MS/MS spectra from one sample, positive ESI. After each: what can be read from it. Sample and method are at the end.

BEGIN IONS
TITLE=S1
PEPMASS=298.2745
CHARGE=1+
83.086 109 C6H11+
88.046 122
94.068 209
97.105 106
144.060 100
161.075 109
162.108 150
163.032 128
183.140 115 C11H19O2+
191.236 103
280.226 103
280.266 999 C18H34NO+
281.273 119
282.283 181
END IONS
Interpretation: Ion formula C18H36NO2+; adduct and structure open. Eluted at 5.1 min.

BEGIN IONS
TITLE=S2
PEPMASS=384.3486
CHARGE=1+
80.947 34
100.077 999 C5H10NO+
118.088 68 C5H12NO2+
120.991 33
121.064 30
135.118 43 C10H15+
195.215 37
209.088 66
226.942 33
255.208 39
260.870 39
317.287 41 C22H37O+
367.308 39
384.348 267 precursor
END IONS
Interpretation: C23H46NO3+; most likely C23H45NO3 as [M+H]+. No structure assigned. Eluted at 7.4 min.
Ranked candidates for C23H45NO3 [M+H]+: 10% N-Stearoyl valine, CCCCCCCCCCCCCCCCCC(=O)NC(C(=O)O)C(C)C; 90% other

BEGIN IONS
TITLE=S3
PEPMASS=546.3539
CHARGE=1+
110.073 25
156.078 208 C6H10N3O2+
157.086 23 C8H13O3+
166.087 15
213.165 17 C16H21+
227.149 14
337.256 26 C24H33O+
492.321 69 C30H42N3O3+
493.324 37
510.333 105 C30H44N3O4+
511.329 23
528.342 82 C30H46N3O5+
544.312 19
546.355 999 precursor
END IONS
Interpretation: [M+H]+ of C30H47N3O6. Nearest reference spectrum His-CA, CC(CCC(=O)NC(Cc1c[nH]cn1)C(=O)O)C1CCC2C3C(O)CC4CC(O)CCC4(C)C3CC(O)C12C; the fit is partial, so an isomer is as likely. Eluted at 3.7 min.

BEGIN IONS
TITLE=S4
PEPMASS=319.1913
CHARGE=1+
137.102 126
149.098 231 C10H13O+
160.093 123
165.091 999 C10H13O2+
175.112 207 C12H15O+
189.095 129
192.071 126
199.067 126
203.112 348
241.134 234
283.167 132
301.180 831 C19H25O3+
302.185 273
319.191 480 precursor
END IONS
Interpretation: Ion formula C19H27O4+; adduct and structure open. Eluted at 4.5 min.

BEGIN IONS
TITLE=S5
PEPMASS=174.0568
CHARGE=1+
118.071 33
120.056 33
128.029 41
128.051 125 C9H6N+
128.071 35
132.012 33
132.047 139 C8H6NO+
133.110 61
146.061 999 C9H8NO+
147.062 38
150.014 107
167.973 48
168.028 31
174.053 127
END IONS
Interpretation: Ion formula C10H8NO2+; adduct and structure open. Eluted at 2.1 min.
Ranked candidates: 26% (2-oxo-2,3-dihydro-1H-indol-3-yl)acetic acid, O=C(O)CC1C(O)=Nc2ccccc21 as [M+H-H2O]+; 4% N-Phenylmaleimide, O=C1C=CC(=O)N1c1ccccc1 as [M+H]+; 70% other

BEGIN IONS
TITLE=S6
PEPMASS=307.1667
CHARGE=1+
122.062 58 C7H8NO+
124.076 40 C7H10NO+
126.093 62 C7H12NO+
136.076 237 C8H10NO+
137.085 54
138.093 357 C8H12NO+
152.070 112 C8H10NO2+
164.072 999 C9H10NO2+
165.079 140
170.082 150 C8H12NO3+
182.084 444 C9H12NO3+
289.154 127 C16H21N2O3+
298.085 36
307.166 360
END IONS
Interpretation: Ion formula C16H23N2O4+; adduct and structure open. Eluted at 2.8 min.

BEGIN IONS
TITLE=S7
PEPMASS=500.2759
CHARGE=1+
117.036 30
137.062 56 C8H9O2+
138.065 30
145.029 83 C9H5O2+
177.057 394 C10H9O3+
178.059 56
179.069 29
236.129 255 C13H18NO3+
253.157 38 C13H21N2O3+
306.223 43 C22H28N+
307.203 75 C17H27N2O3+
324.229 258 C17H30N3O3+
325.232 52
500.276 999 precursor
END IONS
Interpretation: C27H38N3O6+; most likely C27H37N3O6 as [M+H]+. No structure assigned. Eluted at 2.8 min.
Ranked candidates for C27H37N3O6 [M+H]+: 9% COc1cc(C=CC(=O)NCCCCNCCCNC(=O)CCc2ccc(O)c(OC)c2)ccc1O (in silico); 5% COc1cc(C=CC(=O)N(CCCCN)CCCNC(=O)CCc2ccc(O)c(OC)c2)ccc1O (in silico); 86% other

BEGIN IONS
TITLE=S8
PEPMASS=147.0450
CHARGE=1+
91.056 45 C7H7+
105.034 33 C7H5O+
118.067 153
119.050 389 C8H7O+
124.015 100
128.047 45
139.091 53
147.045 999 precursor
END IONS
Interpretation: Ion formula C9H7O2+; adduct and structure open. Eluted at 2.7 min.

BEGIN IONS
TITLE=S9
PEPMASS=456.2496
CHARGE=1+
123.049 58
135.050 44
147.047 364
163.039 170 C9H7O3+
206.119 402 C12H16NO2+
207.123 79
222.113 166 C12H16NO3+
229.159 41 C16H21O+
277.192 104 C16H25N2O2+
294.220 269
295.228 89
299.043 41
310.216 169
456.251 999 precursor
END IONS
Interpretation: C25H34N3O5+; most likely C25H33N3O5 as [M+H]+. No structure assigned. Eluted at 2.5 min.

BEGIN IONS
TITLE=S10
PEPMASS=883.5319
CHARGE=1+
206.119 217 C12H16NO2+
207.123 30
276.213 28
277.193 32
294.218 29
425.249 45
442.271 999
443.273 221
444.269 25
END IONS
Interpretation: Ion formula C50H71N6O8+; adduct and structure open. Eluted at 2.6 min.

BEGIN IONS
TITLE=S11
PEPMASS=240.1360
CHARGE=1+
83.063 46
85.067 18
110.073 488 C5H8N3+
111.078 32
140.073 23
156.078 843 C6H10N3O2+
157.080 78
194.081 22
194.130 177 C10H16N3O+
222.125 112 C11H16N3O2+
240.135 999 precursor
END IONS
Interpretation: C11H18N3O3+; most likely C11H17N3O3 as [M+H]+. No structure assigned. Likely class: Carboxylic acids and derivatives. Eluted at 0.6 min.
Ranked candidates for C11H17N3O3 [M+H]+: 11% CC(C)CC(=O)NC(Cc1cnc[nH]1)C(=O)O; 4% 3-(1H-imidazol-5-yl)-2-(pentanoylamino)propanoic acid, CCCCC(=O)NC(Cc1cnc[nH]1)C(=O)O (in silico); 85% other

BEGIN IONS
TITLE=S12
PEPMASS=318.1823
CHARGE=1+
132.084 117
144.082 178 C10H10N+
146.066 87
147.048 91
159.093 999 C10H11N2+
170.062 190 C11H8NO+
173.131 80 C8H17N2O2+
185.072 73 C11H9N2O+
196.145 89 C10H18N3O+
243.102 247 C15H15O3+
266.918 78
301.155 414 C17H21N2O3+
302.160 91
318.181 217 precursor
END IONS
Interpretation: C17H24N3O3+; most likely C17H23N3O3 as [M+H]+. No structure assigned. Likely class: Carboxylic acids and derivatives. Eluted at 2.8 min.
Ranked candidates for C17H23N3O3 [M+H]+: 38% tryptophylisoleucine, CCC(C)C(NC(=O)C(N)Cc1c[nH]c2ccccc12)C(=O)O; 23% CC(C)CC(NC(=O)C(N)Cc1c[nH]c2ccccc12)C(=O)O; 3% COC(=O)C(NC(=O)C(N)Cc1c[nH]c2ccccc12)C(C)C (in silico); 36% other

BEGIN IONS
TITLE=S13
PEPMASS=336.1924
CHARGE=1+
120.082 948 C8H10N+
121.088 52
141.103 42 C7H13N2O+
189.128 99 C13H17O+
195.065 45
205.075 44
206.122 48
219.151 999 C13H19N2O+
220.154 171
247.146 586 C14H19N2O2+
248.146 183
255.143 44
299.172 45
336.194 164 precursor
END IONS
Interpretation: C17H26N3O4+; most likely C17H25N3O4 as [M+H]+. No structure assigned. Eluted at 1.9 min.
Ranked candidates for C17H25N3O4 [M+H]+: 38% Phe-Val-Ala, CC(NC(=O)C(NC(=O)C(N)Cc1ccccc1)C(C)C)C(=O)O; 62% other

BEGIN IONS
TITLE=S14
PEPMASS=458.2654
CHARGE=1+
123.046 32 C7H7O2+
205.139 32
206.120 157 C12H16NO2+
207.123 42
220.131 22 C8H18N3O4+
221.132 31
222.115 168 C12H16NO3+
276.210 39 C16H26N3O+
277.194 21
293.188 20 C16H25N2O3+
294.221 20
310.209 27
441.245 39 C25H33N2O5+
458.267 999 precursor
END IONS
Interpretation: C25H36N3O5+; most likely C25H35N3O5 as [M+H]+. No structure assigned. Likely class: Phenols. Eluted at 2.4 min.

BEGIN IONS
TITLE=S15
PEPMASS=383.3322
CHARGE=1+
107.087 136 C8H11+
109.102 64 C8H13+
127.111 114 C8H15O+
145.103 177 C11H13+
147.120 101
149.134 153 C11H17+
159.118 110 C12H15+
161.134 184 C12H17+
163.145 73
189.165 134 C14H21+
233.195 64
255.208 70
365.324 78 C27H41+
383.330 999 precursor
END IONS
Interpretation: Ion formula C27H43O+; adduct and structure open. Likely class: Steroids and steroid derivatives. Eluted at 5.3 min.
Ranked candidates for C27H42O [M+H]+: 10% 7-dehydrodesmosterol, CC(C)=CCCC(C)C1CCC2C3=CC=C4CC(O)CCC4(C)C3CCC21C; 4% C=C(C)CC=CC(C)C1CCC2C3CC=C4CC(O)CCC4(C)C3CCC12C; 86% other

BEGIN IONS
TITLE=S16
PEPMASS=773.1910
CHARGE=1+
119.051 29
127.039 28
147.045 872 C9H7O2+
148.048 27
165.057 25
291.091 37
292.089 26
303.052 999 C15H11O7+
304.057 180
305.056 63
309.098 451 C15H17O7+
310.106 125
463.066 30
548.558 40
END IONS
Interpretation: C36H37O19+; most likely C36H36O19 as [M+H]+. No structure assigned. Likely class: Flavonoids. Eluted at 3.0 min.

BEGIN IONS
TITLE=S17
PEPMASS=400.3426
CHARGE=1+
100.077 999 C5H10NO+
101.083 42
107.085 43 C8H11+
118.086 102 C5H12NO2+
155.018 35
265.052 42
354.082 41
359.982 32
376.872 37
381.909 46
382.331 902 C23H44NO3+
383.331 289
398.325 91
400.337 103
END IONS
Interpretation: Ion formula C23H46NO4+; adduct and structure open. Eluted at 5.9 min.

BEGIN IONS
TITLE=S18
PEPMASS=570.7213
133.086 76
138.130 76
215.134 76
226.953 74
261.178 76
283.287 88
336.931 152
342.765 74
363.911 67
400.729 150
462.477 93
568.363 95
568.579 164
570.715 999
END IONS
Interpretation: No annotation. Eluted at 8.7 min.

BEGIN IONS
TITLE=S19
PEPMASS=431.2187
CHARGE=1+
123.045 115 C7H7O2+
137.061 169 C8H9O2+
165.057 50 C9H9O3+
179.072 33 C10H11O3+
236.130 221 C13H18NO3+
250.145 199 C14H20NO3+
251.149 38
253.157 163 C13H21N2O3+
254.158 58
267.139 24 C18H19O2+
267.172 191 C14H23N2O3+
268.174 34
412.100 25
431.219 999 precursor
END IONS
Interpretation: C23H31N2O6+; most likely C23H30N2O6 as [M+H]+. No structure assigned. Likely class: Phenols. Eluted at 2.8 min.
Ranked candidates for C23H30N2O6 [M+H]+: 19% COc1cc(CCC(=O)NCCCCNC(=O)CCc2ccc(O)c(O)c2)ccc1O (in silico); 4% COc1ccc(CCC(=O)NCCCCNC(=O)CCc2ccc(O)c(O)c2)cc1O (in silico); 77% other

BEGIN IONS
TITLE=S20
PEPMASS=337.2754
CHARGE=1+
79.055 20 C6H7+
81.070 57 C6H9+
83.086 40 C6H11+
85.067 17 C5H9O+
95.087 89 C7H11+
97.066 23 C6H9O+
109.104 61
110.064 14
135.118 21 C10H15+
147.125 16
203.179 18 C15H23+
263.240 65 C18H31O+
271.256 15
337.275 999 precursor
END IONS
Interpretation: Ion formula C21H37O3+; adduct and structure open. Eluted at 6.7 min.
Ranked candidates for C21H36O3 [M+H]+: 5% oxiran-2-ylmethyl (9Z,12Z)-octadeca-9,12-dienoate, CCCCCC=CCC=CCCCCCCCC(=O)OCC1CO1; 5% Pregnanetriol, CC(O)C1(O)CCC2C3CCC4CC(O)CCC4(C)C3CCC21C; 90% other

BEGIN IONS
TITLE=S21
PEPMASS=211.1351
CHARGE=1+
85.067 140 C5H9O+
91.057 185
107.086 137 C8H11+
109.105 148
125.989 134
131.086 200 C10H11+
132.090 243
133.102 585 C10H13+
143.072 145 C7H11O3+
147.119 166 C11H15+
151.114 625 C10H15O+
155.073 185 C8H11O3+
193.124 459 C12H17O2+
211.132 999
END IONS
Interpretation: Ion formula C12H19O3+; adduct and structure open. Eluted at 2.3 min.
Ranked candidates for C12H18O3 [M+H]+: 17% Jasmonic acid, CCC=CCC1C(=O)CCC1CC(=O)O; 4% 4,7,7-trimethyl-3,4,4a,6,8,8a-hexahydrochromene-2,5-dione, CC1CC(=O)OC2CC(C)(C)CC(=O)C12; 79% other

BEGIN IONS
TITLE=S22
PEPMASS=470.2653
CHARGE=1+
137.062 179 C8H9O2+
147.045 404 C9H7O2+
148.050 56
177.054 107
206.118 145 C12H16NO2+
218.119 58 C13H16NO2+
236.130 512 C13H18NO3+
237.134 106
253.153 72
294.218 63 C16H28N3O2+
307.200 155
324.229 249 C17H30N3O3+
325.234 68
470.265 999 precursor
END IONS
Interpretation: C26H36N3O5+; most likely C26H35N3O5 as [M+H]+. No structure assigned. Eluted at 2.7 min.

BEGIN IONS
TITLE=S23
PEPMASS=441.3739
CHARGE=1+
135.118 266 C10H15+
161.132 202 C12H17+
163.151 344 C12H19+
175.150 204 C13H19+
177.165 202 C13H21+
189.166 197 C14H21+
203.181 459 C15H23+
215.182 248 C16H23+
219.176 201 C15H23O+
221.193 216 C15H25O+
229.196 219 C17H25+
423.366 689 C30H47O+
424.369 186
441.375 999 precursor
END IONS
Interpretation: Ion formula C30H49O2+; adduct and structure open. Likely class: Prenol lipids. Eluted at 6.5 min.

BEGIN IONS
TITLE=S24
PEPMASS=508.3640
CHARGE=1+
100.078 608 C5H10NO+
118.088 290 C5H12NO2+
200.135 279
209.134 169 C16H17+
241.196 178 C18H25+
319.246 192 C17H35O5+
337.251 464
454.331 979 C29H44NO3+
455.327 432
472.349 480 C29H46NO4+
473.349 320
481.258 178
490.351 695 C29H48NO5+
508.366 999
END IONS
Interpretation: Ion formula C29H50NO6+; adduct and structure open. Likely class: Steroids and steroid derivatives. Eluted at 3.8 min.
Ranked candidates for C29H49NO6 [M+H]+: 14% CC(C)OC(=O)CNC(=O)CCC(C)C1CCC2C3C(O)CC4CC(O)CCC4(C)C3CC(O)C12C; 3% Val-CA, CC(C)C(NC(=O)CCC(C)C1CCC2C3C(O)CC4CC(O)CCC4(C)C3CC(O)C12C)C(=O)O; 3% CC(CCC(=O)NCCCCC(=O)O)C1CCC2C3C(O)C(O)C4CC(O)CCC4(C)C3CCC12C (in silico); 80% other

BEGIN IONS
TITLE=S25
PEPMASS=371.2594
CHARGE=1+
119.087 32 C9H11+
157.104 26 C12H13+
159.118 39 C12H15+
183.118 26 C14H15+
199.150 30 C15H19+
211.148 40 C16H19+
225.165 33 C17H21+
227.146 37 C16H19O+
237.168 29 C18H21+
335.238 62 C24H31O+
353.250 282 C24H33O2+
354.249 83
355.262 84
371.259 999 precursor
END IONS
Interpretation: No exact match. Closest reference: 2b-Hydroxycholate, CC(CCC(=O)O)C1CCC2C3C(O)CC4CC(O)C(O)CC4(C)C3CC(O)C12C ([M+H-2H2O]+ 389.2686), shifted by -18.0106 (-H2O). Ion formula C24H35O3+. The scaffold is a hypothesis. Eluted at 4.5 min.

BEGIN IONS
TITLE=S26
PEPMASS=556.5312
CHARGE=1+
123.119 50 C9H15+
252.269 255 C17H34N+
268.264 36 C17H34NO+
270.280 316 C17H36NO+
271.286 42
294.280 54 C19H36NO+
312.287 52
352.798 39
520.506 221 C34H66NO2+
521.518 42
538.522 558 C34H68NO3+
539.520 187
540.525 69
556.533 999 precursor
END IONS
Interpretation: C34H70NO4+; most likely C34H69NO4 as [M+H]+. No structure assigned. Likely class: Sphingolipids. Eluted at 9.2 min.

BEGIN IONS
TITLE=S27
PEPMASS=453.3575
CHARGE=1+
101.062 119 C5H9O2+
149.134 126 C11H17+
156.079 126
159.121 140
161.137 121
255.210 191
281.227 128
283.250 117
381.317 245 C27H41O+
399.329 999 C27H43O2+
400.333 392
417.339 845 C27H45O3+
418.346 215
435.349 152 C27H47O4+
END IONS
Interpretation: Ion formula C27H49O5+; adduct and structure open. Likely class: Steroids and steroid derivatives. Eluted at 4.7 min.

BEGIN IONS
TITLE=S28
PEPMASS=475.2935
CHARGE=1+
120.084 120
183.118 31
219.151 95 C13H19N2O+
229.156 999 C11H21N2O3+
230.160 154
247.146 41 C14H19N2O2+
248.151 21
475.295 56 precursor
END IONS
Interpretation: Ion formula C25H39N4O5+; adduct and structure open. Eluted at 3.1 min.

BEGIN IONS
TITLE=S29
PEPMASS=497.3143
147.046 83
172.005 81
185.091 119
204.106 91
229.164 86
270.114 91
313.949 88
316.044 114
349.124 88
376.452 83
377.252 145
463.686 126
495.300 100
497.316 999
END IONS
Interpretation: No annotation. Eluted at 2.1 min.

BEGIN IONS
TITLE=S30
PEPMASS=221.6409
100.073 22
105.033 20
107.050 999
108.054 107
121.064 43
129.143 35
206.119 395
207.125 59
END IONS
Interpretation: Unknown. Eluted at 2.6 min.

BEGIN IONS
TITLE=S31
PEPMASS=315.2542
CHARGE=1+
81.070 171 C6H9+
83.051 73 C5H7O+
95.087 201 C7H11+
109.106 197
121.101 77 C9H13+
123.118 188 C9H15+
137.136 138
149.134 94 C11H17+
243.212 90 C18H27+
261.222 302 C18H29O+
279.234 999 C18H31O2+
280.240 160
297.245 256 C18H33O3+
298.248 126
END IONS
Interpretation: Ion formula C18H35O4+; adduct and structure open. Eluted at 4.9 min.

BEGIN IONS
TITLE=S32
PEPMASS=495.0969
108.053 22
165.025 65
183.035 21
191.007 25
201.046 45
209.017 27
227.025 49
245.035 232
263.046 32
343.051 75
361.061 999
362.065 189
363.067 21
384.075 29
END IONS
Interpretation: No confident match or formula. Eluted at 1.4 min.

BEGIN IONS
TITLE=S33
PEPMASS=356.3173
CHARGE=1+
99.085 23
100.077 999 C5H10NO+
101.080 48
118.086 42 C5H12NO2+
120.062 29
156.155 23
163.148 30
165.166 33
245.231 25
263.237 47 C18H31O+
265.253 33
323.206 24
337.273 36
356.316 205 precursor
END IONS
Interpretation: C21H42NO3+; most likely C21H41NO3 as [M+H]+. No structure assigned. Eluted at 6.8 min.

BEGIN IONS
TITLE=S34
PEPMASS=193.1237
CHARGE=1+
91.056 92 C7H7+
103.055 40 C8H7+
105.071 50 C8H9+
119.088 50
120.085 109
131.086 78 C10H11+
133.006 28
133.102 999 C10H13+
134.107 120
137.062 29
146.061 115
147.117 85 C11H15+
175.113 47 C12H15O+
193.124 502 precursor
END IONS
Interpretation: Ion formula C12H17O2+; adduct and structure open. Eluted at 2.3 min.
Ranked candidates for C12H16O2 [M+H]+: 11% 8-tricyclo[5.2.1.02,6]dec-4-enyl acetate, CC(=O)OC1CC2CC1C1C=CCC21; 6% 3a,4,5,5a,6,7,8,9b-octahydro-3H-benzo[g][1]benzofuran-2-one, O=C1CC2CCC3CCCC=C3C2O1; 83% other

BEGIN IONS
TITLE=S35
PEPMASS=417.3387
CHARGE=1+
109.102 166 C8H13+
111.118 100 C8H15+
127.112 240 C8H15O+
147.118 118 C11H15+
159.115 133
165.130 99 C11H17O+
271.208 135 C19H27O+
287.207 135
325.250 109
363.312 211
381.318 999 C27H41O+
382.331 175
399.333 769 C27H43O2+
400.333 124
END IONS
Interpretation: Ion formula C27H45O3+; adduct and structure open. Likely class: Steroids and steroid derivatives. Eluted at 5.0 min.
Ranked candidates for C27H44O3 [M+H]+: 32% epoxy-7alpha-hydroxycholesterol, CC(CCC1OC1(C)C)C1CCC2C3C(O)C=C4CC(O)CCC4(C)C3CCC12C; 14% Secalciferol, C=C1CCC(O)CC1=CC=C1CCCC2(C)C1CCC2C(C)CCC(O)C(C)(C)O; 14% Calcitriol, C=C1C(=CC=C2CCCC3(C)C2CCC3C(C)CCCC(C)(C)O)CC(O)CC1O; 5% Tacalcitol, C=C1C(=CC=C2CCCC3(C)C2CCC3C(C)CCC(O)C(C)C)CC(O)CC1O; 35% other

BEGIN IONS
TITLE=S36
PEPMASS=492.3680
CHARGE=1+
100.077 267 C5H10NO+
118.087 79 C5H12NO2+
213.170 124
243.180 77
299.135 120
339.291 81 C21H39O3+
355.264 83
456.349 803 C29H46NO3+
457.349 250
458.353 85
474.356 999 C29H48NO4+
475.363 593
489.309 260
490.314 103
END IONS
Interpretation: Ion formula C29H50NO5+; adduct and structure open. Eluted at 4.8 min.

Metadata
Species: Homo sapiens
Acquired on: impact
Material: feces
Clinical group: healthy
Time: day 24
Extract: ethanol-water (9:1)
Method: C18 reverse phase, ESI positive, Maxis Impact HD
Dataset: Malawi Legume Study
MassIVE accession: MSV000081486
